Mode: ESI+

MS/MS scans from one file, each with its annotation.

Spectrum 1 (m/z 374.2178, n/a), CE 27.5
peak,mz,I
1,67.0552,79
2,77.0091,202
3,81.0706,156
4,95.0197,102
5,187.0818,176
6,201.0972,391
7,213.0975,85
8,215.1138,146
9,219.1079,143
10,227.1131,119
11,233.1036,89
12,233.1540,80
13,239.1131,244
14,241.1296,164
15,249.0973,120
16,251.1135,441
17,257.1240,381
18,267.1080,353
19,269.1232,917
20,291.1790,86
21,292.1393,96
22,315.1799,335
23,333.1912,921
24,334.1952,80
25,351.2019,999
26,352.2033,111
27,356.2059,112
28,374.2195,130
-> No confident match or formula.

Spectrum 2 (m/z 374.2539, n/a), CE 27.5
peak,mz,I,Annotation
1,55.0551,324,C4H7+
2,57.0342,170,C3H5O+
3,67.0551,940,C5H7+
4,69.0707,922,C5H9+
5,71.0499,626,C4H7O+
6,79.0549,886,C6H7+
7,81.0343,249,C5H5O+
8,81.0706,999,C6H9+
9,83.0863,164,C6H11+
10,91.0548,583,C7H7+
11,93.0705,600,C7H9+
12,95.0497,373,C6H7O+
13,95.0861,420,C7H11+
14,97.0653,783,C6H9O+
15,105.0704,370,C8H9+
16,107.0857,400,C8H11+
17,109.0650,257,C7H9O+
18,109.1016,280,C8H13+
19,115.0758,441,C6H11O2+
20,117.0703,199,C9H9+
21,119.0857,239,C9H11+
22,121.1018,234,C9H13+
23,131.0856,212,C10H11+
24,133.1015,306,C10H13+
25,147.1170,163,C11H15+
26,159.1169,163,C12H15+
27,194.1303,174,C12H18O2+•
28,275.2000,283,
-> Likely formula C19H32O6 ([M+NH4]+, ion C19H36NO6+). (p = 0.95)

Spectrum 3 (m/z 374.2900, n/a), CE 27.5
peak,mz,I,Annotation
1,55.0551,248,C4H7+
2,67.0550,790,C5H7+
3,69.0707,249,C5H9+
4,70.0267,198,
5,71.0498,539,C4H7O+
6,79.0549,438,C6H7+
7,81.0705,472,C6H9+
8,91.0549,402,C7H7+
9,93.0704,390,C7H9+
10,95.0861,465,C7H11+
11,97.0653,218,C6H9O+
12,97.1019,192,C7H13+
13,105.0704,341,C8H9+
14,107.0860,291,C8H11+
15,109.1013,786,C8H13+
16,119.0855,490,C9H11+
17,121.1014,301,C9H13+
18,133.1015,328,C10H13+
19,137.0962,288,C9H13O+
20,147.1173,288,C11H15+
21,155.1074,239,C9H15O2+
22,173.1176,999,C9H17O3+
23,187.1330,210,C10H19O3+
24,189.1635,300,C14H21+
25,235.1687,816,
26,275.2014,165,C18H27O2+
27,292.1556,150,
28,307.1899,144,
-> The ion is C20H40NO5+. (p = 1.00).
Candidates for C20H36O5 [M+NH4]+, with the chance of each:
  PGF1alpha (LMFA03010137), CCCCCC(O)C=CC1C(O)CC(O)C1CCCCCCC(=O)O (16%)
  methyl 9-hydroxy-10-methoxy-13-oxooctadec-11-enoate, CCCCCC(=O)C=CC(OC)C(O)CCCCCCCC(=O)OC (6%)
  something else (78%)
